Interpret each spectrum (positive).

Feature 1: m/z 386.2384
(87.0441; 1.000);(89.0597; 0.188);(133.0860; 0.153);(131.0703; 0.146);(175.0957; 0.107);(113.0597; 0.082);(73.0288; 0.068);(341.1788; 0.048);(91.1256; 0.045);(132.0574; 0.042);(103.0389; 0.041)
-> C16H36NO9+; most likely C16H32O9 as [M+NH4]+. No structure assigned. Confidence 0.96. Eluted at 130 s.
Fragment ions: m/z 175.0957 C8H15O4+; m/z 133.0860 C6H13O3+; m/z 131.0703 C6H11O3+; m/z 113.0597 C6H9O2+; m/z 103.0389 C4H7O3+; m/z 89.0597 C4H9O2+; m/z 87.0441 C4H7O2+; m/z 73.0288 C3H5O2+
Ranked candidates for C16H32O9 [M+NH4]+: CC(=O)OCCOCCOCCOCCOCCOCCOCCO (in silico), p=0.07; COC(=O)CCOCCOCCOCCOCCOCCOCCO, p=0.03; other, p=0.90

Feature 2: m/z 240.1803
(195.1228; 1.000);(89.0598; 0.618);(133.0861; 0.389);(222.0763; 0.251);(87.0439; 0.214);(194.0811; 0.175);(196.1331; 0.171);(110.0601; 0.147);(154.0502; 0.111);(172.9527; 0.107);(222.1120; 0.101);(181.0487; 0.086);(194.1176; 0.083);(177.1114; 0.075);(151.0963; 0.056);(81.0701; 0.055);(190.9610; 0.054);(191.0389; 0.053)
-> C10H26NO5+; most likely C10H22O5 as [M+NH4]+. No structure assigned. Confidence 0.90. Eluted at 28 s.
Fragment ions: m/z 195.1228 C8H19O5+; m/z 177.1114 C8H17O4+; m/z 151.0963 C6H15O4+; m/z 89.0598 C4H9O2+; m/z 87.0439 C4H7O2+; m/z 81.0701 C6H9+
Ranked candidates for C10H22O5 [M+NH4]+: 3,6,9,12-Tetraoxatetradecan-1-ol, CCOCCOCCOCCOCCO, p=0.43; other, p=0.57

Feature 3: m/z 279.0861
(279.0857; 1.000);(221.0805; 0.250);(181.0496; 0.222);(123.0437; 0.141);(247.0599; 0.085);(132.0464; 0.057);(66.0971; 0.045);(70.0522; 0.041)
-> Tentative composition C14H15O6+. Confidence 0.53. Eluted at 40 s.
Fragment ions: m/z 279.0857 precursor; m/z 247.0599 C13H11O5+; m/z 221.0805 C12H13O4+; m/z 181.0496 C9H9O4+; m/z 123.0437 C7H7O2+

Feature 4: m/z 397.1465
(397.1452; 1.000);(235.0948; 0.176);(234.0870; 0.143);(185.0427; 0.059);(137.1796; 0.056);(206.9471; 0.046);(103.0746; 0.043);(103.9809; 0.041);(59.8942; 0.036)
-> C17H26NaO9+; most likely C17H26O9 as [M+Na]+. No structure assigned. Confidence 0.93. Eluted at 115 s.
Fragment ions: m/z 397.1452 precursor; m/z 235.0948 C11H16NaO4+; m/z 234.0870 C11H15NaO4+•; m/z 185.0427 C6H10NaO5+; m/z 103.0746 C5H11O2+
Ranked candidates for C17H26O9 [M+Na]+: Dihydrosyringin, COc1cc(CCCO)cc(OC)c1OC1OC(CO)C(O)C(O)C1O, p=0.53; other, p=0.47

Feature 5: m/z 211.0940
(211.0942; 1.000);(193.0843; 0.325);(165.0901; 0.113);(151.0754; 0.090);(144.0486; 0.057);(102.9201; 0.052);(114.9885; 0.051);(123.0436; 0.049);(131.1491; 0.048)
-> Composition C9H16NaO4+; not identified further. Confidence 0.91. Eluted at 87 s.
Fragment ions: m/z 211.0942 precursor; m/z 193.0843 C9H14NaO3+; m/z 151.0754 C9H11O2+; m/z 123.0436 C7H7O2+

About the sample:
Source: Homo sapiens
Mass spectrometer: Q Exactive
Study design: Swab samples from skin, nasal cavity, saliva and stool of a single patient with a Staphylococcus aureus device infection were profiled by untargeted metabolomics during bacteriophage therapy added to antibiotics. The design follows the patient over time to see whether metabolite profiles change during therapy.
Clinical group: Staphylococcus aureus device infection
Treatment: bacteriophage therapy with antibiotics
Material: nasal cavity swab
Time: day 13
Method: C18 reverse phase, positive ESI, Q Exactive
Extract: ethanol-water (1:1)
Study: Bacteriophage
Keywords: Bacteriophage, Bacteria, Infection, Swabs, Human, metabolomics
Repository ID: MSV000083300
